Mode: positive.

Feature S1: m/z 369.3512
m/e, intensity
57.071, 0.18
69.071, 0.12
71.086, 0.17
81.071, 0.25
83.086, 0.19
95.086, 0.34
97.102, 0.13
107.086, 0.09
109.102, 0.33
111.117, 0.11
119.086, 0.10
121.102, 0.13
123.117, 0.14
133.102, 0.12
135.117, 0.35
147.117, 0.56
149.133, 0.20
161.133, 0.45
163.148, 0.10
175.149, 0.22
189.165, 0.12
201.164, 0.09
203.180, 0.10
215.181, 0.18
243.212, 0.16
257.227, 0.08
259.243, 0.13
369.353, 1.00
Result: Composition C27H45+; not identified further. Estimated probability 1.00. Observed at 819 s.

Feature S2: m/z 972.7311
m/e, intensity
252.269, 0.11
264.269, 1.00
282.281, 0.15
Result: C54H102NO13+; most likely C54H101NO13 as [M+H]+. No structure assigned. Estimated probability 0.96. Observed at 822 s.

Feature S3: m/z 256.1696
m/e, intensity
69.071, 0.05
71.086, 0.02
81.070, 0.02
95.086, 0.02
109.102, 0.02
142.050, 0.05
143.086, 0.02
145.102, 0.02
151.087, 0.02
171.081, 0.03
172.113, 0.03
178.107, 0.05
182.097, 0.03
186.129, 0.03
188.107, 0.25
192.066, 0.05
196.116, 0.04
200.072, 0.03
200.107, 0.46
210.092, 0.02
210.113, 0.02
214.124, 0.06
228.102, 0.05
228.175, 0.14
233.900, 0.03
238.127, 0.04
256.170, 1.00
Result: Composition C17H22NO+; not identified further. Estimated probability 0.99. Observed at 823 s.

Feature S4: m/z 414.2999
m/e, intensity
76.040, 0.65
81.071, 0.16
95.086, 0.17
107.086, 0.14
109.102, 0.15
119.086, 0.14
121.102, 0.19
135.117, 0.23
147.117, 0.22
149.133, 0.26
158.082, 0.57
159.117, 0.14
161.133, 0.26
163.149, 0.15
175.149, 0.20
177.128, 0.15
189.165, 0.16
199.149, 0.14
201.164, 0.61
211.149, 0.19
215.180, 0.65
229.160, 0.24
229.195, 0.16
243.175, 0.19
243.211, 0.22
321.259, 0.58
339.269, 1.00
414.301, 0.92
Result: Neutral formula C26H43NO5 ([M+H-2H2O]+); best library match Glycoursodeoxycholic acid, SMILES CC12CCC3C(C(O)CC4CC(O)CCC43C)C1CCC2C(C)CCC(=O)NCC(=O)O. Could also be glycodeoxycholic acid (CC(CCC(=O)NCC(=O)O)C1CCC2C3CCC4CC(O)CCC4(C)C3CC(O)C12C). Observed at 824 s.

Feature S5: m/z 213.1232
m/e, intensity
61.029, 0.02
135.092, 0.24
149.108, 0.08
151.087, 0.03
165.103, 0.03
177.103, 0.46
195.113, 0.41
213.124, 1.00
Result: C10H17N2O3+; most likely C10H16N2O3 as [M+H]+. No structure assigned. Estimated probability 0.99. Observed at 826 s.
Ranked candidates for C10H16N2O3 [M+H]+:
Cc1cnc(C)c(CC(O)C(O)CO)n1 (in silico) (8%)
4-(5,6-dimethylpyrazin-2-yl)butane-1,2,3-triol, Cc1ncc(CC(O)C(O)CO)nc1C (7%)
Cc1cnc(CC(O)C(O)CO)c(C)n1 (in silico) (4%)
other (81%)

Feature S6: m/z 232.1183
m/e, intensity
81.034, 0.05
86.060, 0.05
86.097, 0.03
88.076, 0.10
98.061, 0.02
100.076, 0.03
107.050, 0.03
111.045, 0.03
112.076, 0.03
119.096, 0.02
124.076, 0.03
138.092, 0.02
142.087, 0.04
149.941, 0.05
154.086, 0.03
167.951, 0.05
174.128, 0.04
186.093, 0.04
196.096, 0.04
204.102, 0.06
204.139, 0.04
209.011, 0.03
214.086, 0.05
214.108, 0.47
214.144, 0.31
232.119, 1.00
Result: Composition C10H18NO5+; not identified further. Estimated probability 0.99. Observed at 827 s.

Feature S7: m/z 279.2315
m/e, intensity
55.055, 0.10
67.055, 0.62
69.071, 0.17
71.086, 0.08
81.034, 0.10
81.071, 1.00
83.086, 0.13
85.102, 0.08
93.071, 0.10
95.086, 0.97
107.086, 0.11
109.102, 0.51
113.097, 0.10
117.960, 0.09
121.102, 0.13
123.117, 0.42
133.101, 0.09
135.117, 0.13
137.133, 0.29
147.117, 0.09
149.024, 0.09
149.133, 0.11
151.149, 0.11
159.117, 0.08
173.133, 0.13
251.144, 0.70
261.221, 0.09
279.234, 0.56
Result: Composition C18H31O2+; not identified further. Estimated probability 1.00. Observed at 827 s.

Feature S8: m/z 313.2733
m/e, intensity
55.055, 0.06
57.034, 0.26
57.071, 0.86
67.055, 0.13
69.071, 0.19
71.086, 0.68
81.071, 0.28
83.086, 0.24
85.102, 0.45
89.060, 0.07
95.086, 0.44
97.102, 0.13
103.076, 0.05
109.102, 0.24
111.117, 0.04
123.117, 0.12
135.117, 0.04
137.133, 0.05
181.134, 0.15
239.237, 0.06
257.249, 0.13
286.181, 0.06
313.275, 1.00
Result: Composition C19H37O3+; not identified further. Estimated probability 1.00. Observed at 828 s.

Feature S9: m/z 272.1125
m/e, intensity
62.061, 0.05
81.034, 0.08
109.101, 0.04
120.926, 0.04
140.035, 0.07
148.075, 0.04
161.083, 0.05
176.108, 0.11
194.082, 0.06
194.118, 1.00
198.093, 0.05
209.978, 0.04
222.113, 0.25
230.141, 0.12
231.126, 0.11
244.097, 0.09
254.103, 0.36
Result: Tentative composition C12H18NO6+. Estimated probability 0.76. Observed at 829 s.

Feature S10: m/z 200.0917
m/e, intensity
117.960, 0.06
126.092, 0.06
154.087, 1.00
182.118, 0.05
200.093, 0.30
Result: Composition C9H14NO4+; not identified further. Estimated probability 1.00. Observed at 831 s.

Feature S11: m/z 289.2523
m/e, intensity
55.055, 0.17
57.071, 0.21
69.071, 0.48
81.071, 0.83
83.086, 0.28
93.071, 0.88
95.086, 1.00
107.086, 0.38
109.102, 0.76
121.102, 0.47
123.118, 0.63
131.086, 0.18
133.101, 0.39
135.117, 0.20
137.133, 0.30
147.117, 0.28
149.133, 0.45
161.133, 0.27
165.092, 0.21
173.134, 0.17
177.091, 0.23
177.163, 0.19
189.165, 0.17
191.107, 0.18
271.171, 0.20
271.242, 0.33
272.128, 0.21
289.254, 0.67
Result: Composition C20H33O+; not identified further. Estimated probability 1.00. Observed at 834 s.

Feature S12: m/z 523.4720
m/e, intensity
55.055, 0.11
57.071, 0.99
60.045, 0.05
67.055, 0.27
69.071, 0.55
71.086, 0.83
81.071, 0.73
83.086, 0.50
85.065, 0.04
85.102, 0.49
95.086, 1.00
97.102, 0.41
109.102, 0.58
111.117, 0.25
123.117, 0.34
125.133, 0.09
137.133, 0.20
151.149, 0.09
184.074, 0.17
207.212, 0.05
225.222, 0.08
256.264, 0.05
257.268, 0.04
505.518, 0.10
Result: C33H63O4+; most likely C33H64O5 as [M+H-H2O]+. No structure assigned. Estimated probability 0.93. Observed at 835 s.

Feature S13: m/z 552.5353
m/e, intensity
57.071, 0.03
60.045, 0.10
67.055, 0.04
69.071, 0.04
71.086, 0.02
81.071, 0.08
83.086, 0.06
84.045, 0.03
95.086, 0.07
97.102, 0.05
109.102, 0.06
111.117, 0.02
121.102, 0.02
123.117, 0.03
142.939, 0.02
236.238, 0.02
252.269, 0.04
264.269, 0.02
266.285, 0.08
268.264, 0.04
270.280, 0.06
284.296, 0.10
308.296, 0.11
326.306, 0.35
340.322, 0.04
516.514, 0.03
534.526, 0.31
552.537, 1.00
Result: Composition C35H70NO3+; not identified further. Estimated probability 1.00. Observed at 835 s.

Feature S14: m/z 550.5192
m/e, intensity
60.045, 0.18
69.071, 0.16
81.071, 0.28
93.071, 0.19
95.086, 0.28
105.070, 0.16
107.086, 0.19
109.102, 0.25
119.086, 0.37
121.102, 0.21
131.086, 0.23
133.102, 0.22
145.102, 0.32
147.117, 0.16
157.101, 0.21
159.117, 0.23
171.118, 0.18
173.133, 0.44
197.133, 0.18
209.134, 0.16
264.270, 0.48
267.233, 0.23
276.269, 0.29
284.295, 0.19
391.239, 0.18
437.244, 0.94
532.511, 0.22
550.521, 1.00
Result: ceramide; Cer 35:2;O2; C35H67NO3; [M+H]+. Observed at 835 s.

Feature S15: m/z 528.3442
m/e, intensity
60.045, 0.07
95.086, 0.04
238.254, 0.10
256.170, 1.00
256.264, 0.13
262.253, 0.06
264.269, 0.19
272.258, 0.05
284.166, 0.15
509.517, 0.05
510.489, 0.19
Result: No confident match or formula. Observed at 835 s.

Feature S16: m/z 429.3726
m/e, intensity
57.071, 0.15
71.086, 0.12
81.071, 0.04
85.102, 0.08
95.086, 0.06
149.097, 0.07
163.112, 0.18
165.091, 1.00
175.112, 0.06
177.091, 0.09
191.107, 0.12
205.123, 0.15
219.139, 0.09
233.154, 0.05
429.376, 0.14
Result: Composition C29H49O2+; not identified further. Class: Prenol lipids. Estimated probability 0.99. Observed at 836 s.
Ranked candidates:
Cc1c(C)c2c(c(C)c1O)C=CC(C)(CCCC(C)CCCC(C)CCCC(C)C)O2 as [M+H]+ (12%)
Tocopherylquinone, CC1=C(C)C(=O)C(CCC(C)(O)CCCC(C)CCCC(C)CCCC(C)C)=C(C)C1=O as [M+H-H2O]+ (9%)
Cc1c(C)c2c(c(C)c1O)CCC(C)(CCCC(C)CCCC(C)CCCC(C)(C)O)O2 as [M+H-H2O]+ (4%)
13-hydroxy-alpha-tocopherol, Cc1c(C)c2c(c(C)c1O)CCC(C)(CCCC(C)CCCC(C)CCCC(C)CO)O2 as [M+H-H2O]+ (3%)
other (72%)

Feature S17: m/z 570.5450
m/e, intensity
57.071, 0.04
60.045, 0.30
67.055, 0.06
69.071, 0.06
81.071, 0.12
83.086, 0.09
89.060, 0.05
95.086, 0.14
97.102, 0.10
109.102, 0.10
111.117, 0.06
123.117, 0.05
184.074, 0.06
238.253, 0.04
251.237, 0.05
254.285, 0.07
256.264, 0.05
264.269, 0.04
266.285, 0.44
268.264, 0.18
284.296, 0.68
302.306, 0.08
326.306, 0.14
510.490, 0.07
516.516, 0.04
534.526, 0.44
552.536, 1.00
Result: C35H72NO4+; most likely C35H71NO4 as [M+H]+. No structure assigned. Estimated probability 0.97. Observed at 839 s.

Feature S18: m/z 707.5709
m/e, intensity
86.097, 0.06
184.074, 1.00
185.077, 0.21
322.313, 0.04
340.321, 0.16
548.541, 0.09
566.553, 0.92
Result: Composition C38H80N2O7P+; not identified further. Estimated probability 0.92. Observed at 839 s.

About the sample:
Source given for the study: cereal vinegar sediment (food)
MS platform: Q Exactive HF-X
Material: cereal vinegar sediment
Method: positive mode, HSS T3, Q Exactive HF-X
Extract: 80% methanol
Project: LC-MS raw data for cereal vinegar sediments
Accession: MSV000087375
